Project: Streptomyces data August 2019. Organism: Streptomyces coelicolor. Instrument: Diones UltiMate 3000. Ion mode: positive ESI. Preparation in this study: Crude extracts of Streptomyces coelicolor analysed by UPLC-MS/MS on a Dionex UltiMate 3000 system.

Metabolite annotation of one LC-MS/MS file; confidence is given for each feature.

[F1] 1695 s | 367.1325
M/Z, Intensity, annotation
69.034, 28, C4H5O+
84.045, 35, C4H6NO+
88.040, 25, C3H6NO2+
130.050, 100, C5H8NO3+
168.048, 53, C8H10NOS+ loss of C9H13NO4
194.063, 40, C10H12NOS+ loss of C7H11NO4
204.102, 26, C12H14NO2+ loss of C5H9NO3S
222.058, 46, C11H12NO2S+ loss of C6H11NO3
238.089, 82, C12H16NO2S+ loss of C5H7NO3
239.084, 97, C11H15N2O2S+ loss of C6H8O3
Annotation: Likely formula C17H22N2O5S ([M+H]+, ion C17H23N2O5S+).

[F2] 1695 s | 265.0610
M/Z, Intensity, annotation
76.047, 3, 
85.100, 4, 
219.054, 6, 
221.070, 10, C14H9N2O+ loss of CO2
237.065, 100, C14H9N2O2+ loss of CO
265.060, 91, C15H9N2O3+ (precursor)
Annotation: Likely formula C15H8N2O3 ([M+H]+, ion C15H9N2O3+). Class: Indolonaphthyridine alkaloids.
Structure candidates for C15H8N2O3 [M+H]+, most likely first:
  O=C(O)c1cc2c3ccccc3n3c(=O)ccc(n1)c23 (43%)
  O=C1C(O)=Cc2ccnc3c2c1nc1ccc(O)cc13 (14%)
  none of these (43%)

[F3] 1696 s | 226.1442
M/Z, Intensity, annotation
71.050, 5, C4H7O+ loss of C8H13NO2
91.878, 5, 
138.091, 16, C8H12NO+ loss of C4H8O2
174.836, 4, 
180.102, 8, C10H14NO2+ loss of C2H6O
180.137, 4, C11H18NO+ loss of CH2O2
185.129, 6, 
190.150, 3, 
208.132, 33, C12H18NO2+ loss of H2O
226.143, 100, C12H20NO3+ (precursor)
Annotation: Likely formula C12H19NO3 ([M+H]+, ion C12H20NO3+).

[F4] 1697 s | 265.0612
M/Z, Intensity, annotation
163.050, 9, 
219.056, 9, 
221.070, 10, C14H9N2O+ loss of CO2
237.065, 88, C14H9N2O2+ loss of CO
265.060, 100, C15H9N2O3+ (precursor)
Annotation: Likely formula C15H8N2O3 ([M+H]+, ion C15H9N2O3+).
Structure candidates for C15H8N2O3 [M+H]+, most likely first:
  O=C(O)c1cc2c3ccccc3n3c(=O)ccc(n1)c23 (43%)
  O=C1C(O)=Cc2ccnc3c2c1nc1ccc(O)cc13 (14%)
  none of these (43%)

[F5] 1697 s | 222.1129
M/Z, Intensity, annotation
81.059, 3, 
102.082, 3, 
132.937, 3, 
138.091, 4, C8H12NO+ loss of C4H4O2
148.076, 10, C9H10NO+ loss of C3H6O2
162.092, 10, C10H12NO+ loss of C2H4O2
164.070, 19, C9H10NO2+ loss of C3H6O
176.106, 33, C11H14NO+ loss of CH2O2
204.101, 21, C12H14NO2+ loss of H2O
222.112, 100, C12H16NO3+ (precursor)
Annotation: Likely formula C12H15NO3 ([M+H]+, ion C12H16NO3+).

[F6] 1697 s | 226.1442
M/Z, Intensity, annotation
138.091, 15, C8H12NO+ loss of C4H8O2
180.100, 9, C10H14NO2+ loss of C2H6O
185.128, 5, 
189.206, 5, 
208.133, 39, C12H18NO2+ loss of H2O
226.143, 100, C12H20NO3+ (precursor)
Annotation: Likely formula C12H19NO3 ([M+H]+, ion C12H20NO3+).

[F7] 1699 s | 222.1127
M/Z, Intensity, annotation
66.944, 3, 
80.898, 3, 
148.075, 16, C9H10NO+ loss of C3H6O2
162.091, 12, C10H12NO+ loss of C2H4O2
164.071, 19, C9H10NO2+ loss of C3H6O
176.106, 34, C11H14NO+ loss of CH2O2
204.101, 22, C12H14NO2+ loss of H2O
222.112, 100, C12H16NO3+ (precursor)
Annotation: Likely formula C12H15NO3 ([M+H]+, ion C12H16NO3+).

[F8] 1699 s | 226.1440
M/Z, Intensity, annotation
71.050, 6, C4H7O+ loss of C8H13NO2
74.885, 3, 
110.098, 4, 
138.091, 15, C8H12NO+ loss of C4H8O2
180.101, 4, C10H14NO2+ loss of C2H6O
185.128, 6, 
188.041, 4, 
208.133, 32, C12H18NO2+ loss of H2O
209.116, 4, C12H17O3+ loss of NH3
226.143, 100, C12H20NO3+ (precursor)
Annotation: Likely formula C12H19NO3 ([M+H]+, ion C12H20NO3+).

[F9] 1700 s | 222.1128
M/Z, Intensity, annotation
138.091, 3, C8H12NO+ loss of C4H4O2
138.843, 3, 
145.064, 3, C10H9O+ loss of C2H7NO2
148.075, 12, C9H10NO+ loss of C3H6O2
162.091, 6, C10H12NO+ loss of C2H4O2
164.070, 24, C9H10NO2+ loss of C3H6O
176.107, 41, C11H14NO+ loss of CH2O2
191.949, 3, 
204.101, 19, C12H14NO2+ loss of H2O
222.112, 100, C12H16NO3+ (precursor)
Annotation: Likely formula C12H15NO3 ([M+H]+, ion C12H16NO3+).

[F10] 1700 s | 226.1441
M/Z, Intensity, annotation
71.050, 4, C4H7O+ loss of C8H13NO2
82.023, 4, 
91.883, 4, 
111.880, 3, 
138.091, 22, C8H12NO+ loss of C4H8O2
180.103, 4, C10H14NO2+ loss of C2H6O
185.128, 4, 
208.133, 42, C12H18NO2+ loss of H2O
223.020, 4, 
226.143, 100, C12H20NO3+ (precursor)
Annotation: Likely formula C12H19NO3 ([M+H]+, ion C12H20NO3+).

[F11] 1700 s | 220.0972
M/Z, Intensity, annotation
90.055, 12, C3H8NO2+ loss of C9H6O
136.075, 11, C8H10NO+ loss of C4H4O2
162.054, 35, C9H8NO2+ loss of C3H6O
174.091, 50, C11H12NO+ loss of CH2O2
176.053, 7, 
193.075, 7, 
202.087, 13, C12H12NO2+ loss of H2O
220.096, 100, C12H14NO3+ (precursor)
Annotation: Composition C12H14NO3+; not identified further.

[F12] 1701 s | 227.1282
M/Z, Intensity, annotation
69.071, 30, C5H9+ loss of C7H10O4
93.071, 27, C7H9+ loss of C5H10O4
111.081, 64, C7H11O+ loss of C5H8O3
117.055, 33, C5H9O3+ loss of C7H10O
143.034, 26, C6H7O4+ loss of C6H12
153.055, 28, C8H9O3+ loss of C4H10O
171.064, 39, C8H11O4+ loss of C4H8
209.116, 24, C12H17O3+ loss of H2O
209.133, 32, 
227.127, 100, C12H19O4+ (precursor)
Annotation: Ion C12H19O4+; neutral C12H18O4, RDBE 4; structure open.

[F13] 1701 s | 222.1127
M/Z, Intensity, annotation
99.856, 2, 
138.091, 4, C8H12NO+ loss of C4H4O2
148.076, 8, C9H10NO+ loss of C3H6O2
162.091, 5, C10H12NO+ loss of C2H4O2
164.070, 20, C9H10NO2+ loss of C3H6O
176.107, 39, C11H14NO+ loss of CH2O2
189.923, 2, 
204.102, 22, C12H14NO2+ loss of H2O
222.112, 100, C12H16NO3+ (precursor)
Annotation: Likely formula C12H15NO3 ([M+H]+, ion C12H16NO3+).

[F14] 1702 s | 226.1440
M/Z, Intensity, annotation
70.934, 3, 
71.050, 4, C4H7O+ loss of C8H13NO2
95.013, 5, C5H3O2+ loss of C7H17NO
113.049, 4, 
138.091, 16, C8H12NO+ loss of C4H8O2
162.927, 4, 
185.129, 4, 
208.133, 41, C12H18NO2+ loss of H2O
209.116, 6, C12H17O3+ loss of NH3
226.143, 100, C12H20NO3+ (precursor)
Annotation: Likely formula C12H19NO3 ([M+H]+, ion C12H20NO3+).

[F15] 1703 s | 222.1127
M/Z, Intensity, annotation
102.131, 2, 
137.865, 2, 
138.091, 5, C8H12NO+ loss of C4H4O2
148.075, 7, C9H10NO+ loss of C3H6O2
148.111, 3, C10H14N+ loss of C2H2O3
162.091, 2, C10H12NO+ loss of C2H4O2
164.070, 20, C9H10NO2+ loss of C3H6O
176.107, 35, C11H14NO+ loss of CH2O2
204.101, 19, C12H14NO2+ loss of H2O
222.112, 100, C12H16NO3+ (precursor)
Annotation: Likely formula C12H15NO3 ([M+H]+, ion C12H16NO3+).

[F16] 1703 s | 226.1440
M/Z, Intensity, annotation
71.050, 5, C4H7O+ loss of C8H13NO2
126.141, 4, 
138.091, 14, C8H12NO+ loss of C4H8O2
166.086, 5, C9H12NO2+ loss of C3H8O
180.102, 9, C10H14NO2+ loss of C2H6O
208.133, 48, C12H18NO2+ loss of H2O
209.117, 10, C12H17O3+ loss of NH3
226.143, 100, C12H20NO3+ (precursor)
Annotation: Likely formula C12H19NO3 ([M+H]+, ion C12H20NO3+).

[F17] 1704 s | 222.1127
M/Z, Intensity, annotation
85.029, 2, C4H5O2+ loss of C8H11NO
138.091, 5, C8H12NO+ loss of C4H4O2
148.075, 8, C9H10NO+ loss of C3H6O2
148.111, 3, C10H14N+ loss of C2H2O3
162.091, 5, C10H12NO+ loss of C2H4O2
164.070, 16, C9H10NO2+ loss of C3H6O
168.175, 2, 
176.106, 38, C11H14NO+ loss of CH2O2
204.101, 18, C12H14NO2+ loss of H2O
222.112, 100, C12H16NO3+ (precursor)
Annotation: Likely formula C12H15NO3 ([M+H]+, ion C12H16NO3+).

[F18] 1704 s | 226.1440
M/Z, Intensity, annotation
71.050, 6, C4H7O+ loss of C8H13NO2
138.091, 15, C8H12NO+ loss of C4H8O2
180.103, 4, C10H14NO2+ loss of C2H6O
185.070, 5, 
185.127, 6, 
208.133, 46, C12H18NO2+ loss of H2O
209.117, 11, C12H17O3+ loss of NH3
226.143, 100, C12H20NO3+ (precursor)
Annotation: Likely formula C12H19NO3 ([M+H]+, ion C12H20NO3+).

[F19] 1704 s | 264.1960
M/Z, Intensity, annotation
91.877, 4, 
111.027, 4, 
134.060, 8, C8H8NO+ loss of C8H18O
148.075, 6, C9H10NO+ loss of C7H16O
162.091, 7, C10H12NO+ loss of C6H14O
196.001, 4, 
204.101, 8, 
246.111, 11, 
246.185, 31, C16H24NO+ loss of H2O
264.195, 100, C16H26NO2+ (precursor)
Annotation: Likely formula C16H25NO2 ([M+H]+, ion C16H26NO2+).
Structure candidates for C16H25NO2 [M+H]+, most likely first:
  Fawcettimine, CC1CC2CC(=O)C3CCCN4CCCC23C4(O)C1 (16%)
  Lycodoline, CC1CC2CC(=O)C3CCCN4CCCC2(O)C34C1 (6%)
  O=C1CC2CCCC3(O)N4CCCCC23C1CCC4 (4%)
  none of these (74%)

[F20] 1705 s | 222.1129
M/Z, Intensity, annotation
84.969, 1, 
138.091, 3, C8H12NO+ loss of C4H4O2
148.076, 7, C9H10NO+ loss of C3H6O2
148.112, 3, C10H14N+ loss of C2H2O3
162.091, 5, C10H12NO+ loss of C2H4O2
164.070, 20, C9H10NO2+ loss of C3H6O
165.856, 2, 
176.107, 32, C11H14NO+ loss of CH2O2
204.101, 16, C12H14NO2+ loss of H2O
222.112, 100, C12H16NO3+ (precursor)
Annotation: Likely formula C12H15NO3 ([M+H]+, ion C12H16NO3+).

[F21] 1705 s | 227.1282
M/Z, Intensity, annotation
69.071, 25, C5H9+ loss of C7H10O4
83.086, 23, C6H11+ loss of C6H8O4
93.070, 26, C7H9+ loss of C5H10O4
111.081, 57, C7H11O+ loss of C5H8O3
117.055, 23, C5H9O3+ loss of C7H10O
153.054, 39, C8H9O3+ loss of C4H10O
171.065, 35, C8H11O4+ loss of C4H8
209.116, 26, C12H17O3+ loss of H2O
209.131, 24, 
227.127, 100, C12H19O4+ (precursor)
Annotation: C12H19O4+ fits the precursor and fragments; [M+H]+ of C12H18O4. Structure not assigned.

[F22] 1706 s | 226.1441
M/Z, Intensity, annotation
138.091, 11, C8H12NO+ loss of C4H8O2
185.070, 6, 
185.128, 6, 
208.133, 58, C12H18NO2+ loss of H2O
209.117, 13, C12H17O3+ loss of NH3
226.143, 100, C12H20NO3+ (precursor)
Annotation: Likely formula C12H19NO3 ([M+H]+, ion C12H20NO3+).

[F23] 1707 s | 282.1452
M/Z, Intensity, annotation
151.050, 10, C7H7N2O2+ loss of C6H13NO2
163.050, 54, C8H7N2O2+ loss of C5H13NO2
177.065, 6, C9H9N2O2+ loss of C4H11NO2
181.061, 6, C8H9N2O3+ loss of C5H11NO
219.112, 100, C12H15N2O2+ loss of CH5NO2
236.139, 4, 
265.117, 3, 
282.144, 5, C13H20N3O4+ (precursor)
Annotation: Likely formula C13H19N3O4 ([M+H]+, ion C13H20N3O4+). Class: Carboxylic acids and derivatives.

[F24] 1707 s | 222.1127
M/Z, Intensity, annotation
88.087, 1, 
91.877, 2, 
138.091, 4, C8H12NO+ loss of C4H4O2
148.075, 7, C9H10NO+ loss of C3H6O2
148.112, 4, C10H14N+ loss of C2H2O3
162.092, 2, C10H12NO+ loss of C2H4O2
164.070, 15, C9H10NO2+ loss of C3H6O
176.107, 33, C11H14NO+ loss of CH2O2
204.101, 18, C12H14NO2+ loss of H2O
222.112, 100, C12H16NO3+ (precursor)
Annotation: Likely formula C12H15NO3 ([M+H]+, ion C12H16NO3+).

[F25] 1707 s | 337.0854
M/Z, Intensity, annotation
55.063, 4, 
79.963, 4, 
84.045, 16, C4H6NO+
88.040, 25, C3H6NO2+
130.050, 100, C5H8NO3+
162.023, 13, C5H8NO3S+ loss of C10H9NO2
162.037, 77, C9H8NS+ loss of C6H9NO5
190.032, 46, C10H8NOS+ loss of C5H9NO4
208.042, 21, C10H10NO2S+ loss of C5H7NO3
291.079, 19, C14H15N2O3S+ loss of CH2O2
Annotation: Likely formula C15H16N2O5S ([M+H]+, ion C15H17N2O5S+).

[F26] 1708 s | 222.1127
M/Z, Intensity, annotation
138.091, 6, C8H12NO+ loss of C4H4O2
148.076, 5, C9H10NO+ loss of C3H6O2
148.112, 3, C10H14N+ loss of C2H2O3
162.091, 4, C10H12NO+ loss of C2H4O2
164.070, 23, C9H10NO2+ loss of C3H6O
172.112, 1, 
176.106, 37, C11H14NO+ loss of CH2O2
204.101, 18, C12H14NO2+ loss of H2O
222.112, 100, C12H16NO3+ (precursor)
Annotation: Likely formula C12H15NO3 ([M+H]+, ion C12H16NO3+).

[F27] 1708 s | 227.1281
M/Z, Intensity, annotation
69.071, 20, C5H9+ loss of C7H10O4
83.086, 15, C6H11+ loss of C6H8O4
99.044, 15, C5H7O2+ loss of C7H12O2
111.080, 50, C7H11O+ loss of C5H8O3
117.055, 23, C5H9O3+ loss of C7H10O
143.034, 18, C6H7O4+ loss of C6H12
153.055, 29, C8H9O3+ loss of C4H10O
171.065, 24, C8H11O4+ loss of C4H8
209.117, 28, C12H17O3+ loss of H2O
227.127, 100, C12H19O4+ (precursor)
Annotation: Formula only (level 4): C12H18O4, [M+H]+.

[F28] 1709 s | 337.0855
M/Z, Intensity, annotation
84.045, 18, C4H6NO+
88.040, 28, C3H6NO2+
91.883, 9, 
130.050, 100, C5H8NO3+
162.022, 12, C5H8NO3S+ loss of C10H9NO2
162.036, 73, C9H8NS+ loss of C6H9NO5
188.865, 4, 
190.032, 52, C10H8NOS+ loss of C5H9NO4
208.042, 19, C10H10NO2S+ loss of C5H7NO3
291.079, 12, C14H15N2O3S+ loss of CH2O2
Annotation: Likely formula C15H16N2O5S ([M+H]+, ion C15H17N2O5S+). Class: Carboxylic acids and derivatives.

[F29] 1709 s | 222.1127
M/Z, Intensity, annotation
138.091, 3, C8H12NO+ loss of C4H4O2
148.075, 3, C9H10NO+ loss of C3H6O2
148.112, 3, C10H14N+ loss of C2H2O3
162.091, 3, C10H12NO+ loss of C2H4O2
164.070, 21, C9H10NO2+ loss of C3H6O
176.107, 35, C11H14NO+ loss of CH2O2
204.101, 17, C12H14NO2+ loss of H2O
222.112, 100, C12H16NO3+ (precursor)
Annotation: Likely formula C12H15NO3 ([M+H]+, ion C12H16NO3+).

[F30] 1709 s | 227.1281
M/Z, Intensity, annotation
69.071, 26, C5H9+ loss of C7H10O4
93.070, 24, C7H9+ loss of C5H10O4
111.081, 56, C7H11O+ loss of C5H8O3
117.055, 21, C5H9O3+ loss of C7H10O
143.033, 29, C6H7O4+ loss of C6H12
153.055, 22, C8H9O3+ loss of C4H10O
171.065, 33, C8H11O4+ loss of C4H8
209.117, 29, C12H17O3+ loss of H2O
209.132, 16, 
227.127, 100, C12H19O4+ (precursor)
Annotation: Ion C12H19O4+; neutral C12H18O4, RDBE 4; structure open.

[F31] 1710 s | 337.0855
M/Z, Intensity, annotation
84.045, 19, C4H6NO+
84.998, 4, 
88.040, 32, C3H6NO2+
130.050, 100, C5H8NO3+
139.945, 4, 
162.022, 15, C5H8NO3S+ loss of C10H9NO2
162.037, 70, C9H8NS+ loss of C6H9NO5
190.032, 57, C10H8NOS+ loss of C5H9NO4
208.042, 21, C10H10NO2S+ loss of C5H7NO3
291.079, 13, C14H15N2O3S+ loss of CH2O2
Annotation: Likely formula C15H16N2O5S ([M+H]+, ion C15H17N2O5S+). Class: Carboxylic acids and derivatives.

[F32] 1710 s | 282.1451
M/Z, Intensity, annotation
85.065, 4, 
91.885, 4, 
123.888, 4, 
132.061, 4, 
151.050, 12, C7H7N2O2+ loss of C6H13NO2
163.050, 61, C8H7N2O2+ loss of C5H13NO2
219.112, 100, C12H15N2O2+ loss of CH5NO2
236.139, 10, C12H18N3O2+ loss of CH2O2
265.118, 5, C13H17N2O4+ loss of NH3
Annotation: Likely formula C13H19N3O4 ([M+H]+, ion C13H20N3O4+). Class: Carboxylic acids and derivatives.

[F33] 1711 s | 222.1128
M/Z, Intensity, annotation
138.091, 4, C8H12NO+ loss of C4H4O2
148.075, 3, C9H10NO+ loss of C3H6O2
148.111, 2, C10H14N+ loss of C2H2O3
162.091, 2, C10H12NO+ loss of C2H4O2
164.070, 17, C9H10NO2+ loss of C3H6O
166.175, 1, 
176.107, 35, C11H14NO+ loss of CH2O2
204.102, 17, C12H14NO2+ loss of H2O
222.112, 100, C12H16NO3+ (precursor)
Annotation: Likely formula C12H15NO3 ([M+H]+, ion C12H16NO3+).

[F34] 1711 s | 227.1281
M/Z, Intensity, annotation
69.071, 24, C5H9+ loss of C7H10O4
93.070, 23, C7H9+ loss of C5H10O4
99.044, 17, C5H7O2+ loss of C7H12O2
111.080, 54, C7H11O+ loss of C5H8O3
117.055, 21, C5H9O3+ loss of C7H10O
143.033, 30, C6H7O4+ loss of C6H12
153.054, 32, C8H9O3+ loss of C4H10O
171.064, 25, C8H11O4+ loss of C4H8
209.117, 20, C12H17O3+ loss of H2O
227.127, 100, C12H19O4+ (precursor)
Annotation: Precursor ion composition C12H19O4+; no structure assigned.

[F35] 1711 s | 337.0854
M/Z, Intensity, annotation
84.045, 23, C4H6NO+
88.040, 36, C3H6NO2+
130.050, 100, C5H8NO3+
162.022, 12, C5H8NO3S+ loss of C10H9NO2
162.037, 71, C9H8NS+ loss of C6H9NO5
190.032, 59, C10H8NOS+ loss of C5H9NO4
208.043, 20, C10H10NO2S+ loss of C5H7NO3
291.080, 16, C14H15N2O3S+ loss of CH2O2
296.115, 4, 
302.803, 4, 
Annotation: Likely formula C15H16N2O5S ([M+H]+, ion C15H17N2O5S+). Class: Carboxylic acids and derivatives.

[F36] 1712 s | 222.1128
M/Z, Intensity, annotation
138.091, 3, C8H12NO+ loss of C4H4O2
148.075, 3, C9H10NO+ loss of C3H6O2
148.112, 3, C10H14N+ loss of C2H2O3
152.071, 2, C8H10NO2+ loss of C4H6O
162.091, 3, C10H12NO+ loss of C2H4O2
164.070, 23, C9H10NO2+ loss of C3H6O
176.107, 37, C11H14NO+ loss of CH2O2
204.101, 18, C12H14NO2+ loss of H2O
222.112, 100, C12H16NO3+ (precursor)
Annotation: Likely formula C12H15NO3 ([M+H]+, ion C12H16NO3+).

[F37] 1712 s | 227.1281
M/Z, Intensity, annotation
69.071, 21, C5H9+ loss of C7H10O4
83.086, 18, C6H11+ loss of C6H8O4
99.044, 16, C5H7O2+ loss of C7H12O2
111.081, 57, C7H11O+ loss of C5H8O3
117.055, 24, C5H9O3+ loss of C7H10O
143.034, 26, C6H7O4+ loss of C6H12
153.055, 28, C8H9O3+ loss of C4H10O
171.065, 21, C8H11O4+ loss of C4H8
209.117, 29, C12H17O3+ loss of H2O
227.127, 100, C12H19O4+ (precursor)
Annotation: Ion C12H19O4+; neutral C12H18O4, RDBE 4; structure open.

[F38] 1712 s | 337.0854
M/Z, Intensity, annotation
62.008, 3, 
84.045, 24, C4H6NO+
88.040, 36, C3H6NO2+
130.050, 100, C5H8NO3+
135.082, 4, 
162.022, 18, C5H8NO3S+ loss of C10H9NO2
162.037, 78, C9H8NS+ loss of C6H9NO5
190.032, 58, C10H8NOS+ loss of C5H9NO4
208.042, 22, C10H10NO2S+ loss of C5H7NO3
291.078, 18, C14H15N2O3S+ loss of CH2O2
Annotation: Likely formula C15H16N2O5S ([M+H]+, ion C15H17N2O5S+).
